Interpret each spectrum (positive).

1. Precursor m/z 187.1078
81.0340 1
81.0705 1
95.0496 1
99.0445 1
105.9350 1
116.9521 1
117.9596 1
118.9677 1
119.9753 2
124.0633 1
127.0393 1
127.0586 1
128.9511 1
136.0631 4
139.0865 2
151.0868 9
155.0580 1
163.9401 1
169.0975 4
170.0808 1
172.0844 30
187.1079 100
Ion formula C8H15N2O3+; adduct and structure open. Possibly formed in the source. RT 50 s.
Annotated peaks: 127.0393: C6H7O3+ (loss of C2H8N2); 136.0631: C7H8N2O+•; 139.0865: C7H11N2O+ (loss of CH4O2); 151.0868: C8H11N2O+ (loss of 2 H2O); 169.0975: C8H13N2O2+ (loss of H2O); 187.1079: C8H15N2O3+ (precursor)

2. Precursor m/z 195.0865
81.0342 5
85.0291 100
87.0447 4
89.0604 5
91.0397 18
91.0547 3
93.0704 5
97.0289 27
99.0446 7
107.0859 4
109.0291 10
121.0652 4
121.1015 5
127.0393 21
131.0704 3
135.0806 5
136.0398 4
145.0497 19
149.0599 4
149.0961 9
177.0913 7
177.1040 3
C7H15O6+; most likely C7H14O6 as [M+H]+. No structure assigned. RT 48 s.
Ranked candidates for C7H14O6 [M+H]+: Methyl beta-galactoside, COC1OC(CO)C(O)C(O)C1O, p=43%; 2-(hydroxymethyl)-5-methoxyoxane-3,4,5-triol, COC1(O)COC(CO)C(O)C1O, p=4%; other, p=53%
Annotated peaks: 81.0342: C5H5O+ (loss of C2H10O5); 85.0291: C4H5O2+ (loss of C3H10O4); 89.0604: C4H9O2+ (loss of C3H6O4); 91.0397: C3H7O3+ (loss of C4H8O3); 97.0289: C5H5O2+ (loss of C2H10O4); 99.0446: C5H7O2+ (loss of C2H8O4); 109.0291: C6H5O2+ (loss of CH10O4); 127.0393: C6H7O3+ (loss of CH8O3); 145.0497: C6H9O4+ (loss of CH6O2)

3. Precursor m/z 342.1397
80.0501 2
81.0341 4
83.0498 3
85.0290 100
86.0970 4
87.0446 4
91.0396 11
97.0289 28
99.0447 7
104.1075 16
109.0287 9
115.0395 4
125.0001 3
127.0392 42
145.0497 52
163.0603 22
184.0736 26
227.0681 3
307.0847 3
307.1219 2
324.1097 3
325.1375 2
C12H24NO10+; most likely C12H20O10 as [M+NH4]+. No structure assigned. RT 47 s.
Annotated peaks: 85.0290: C4H5O2+; 87.0446: C4H7O2+; 91.0396: C3H7O3+; 97.0289: C5H5O2+; 99.0447: C5H7O2+; 109.0287: C6H5O2+; 127.0392: C6H7O3+; 145.0497: C6H9O4+ (loss of C6H15NO6); 163.0603: C6H11O5+ (loss of C6H13NO5); 184.0736: C9H12O4+•

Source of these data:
Source given for the study: environmental samples
Instrument: Q Exactive
Preparation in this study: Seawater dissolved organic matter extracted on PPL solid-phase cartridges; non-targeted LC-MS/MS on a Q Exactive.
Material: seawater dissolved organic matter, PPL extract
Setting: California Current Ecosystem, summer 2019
Extract: PPL solid-phase extraction
Dataset: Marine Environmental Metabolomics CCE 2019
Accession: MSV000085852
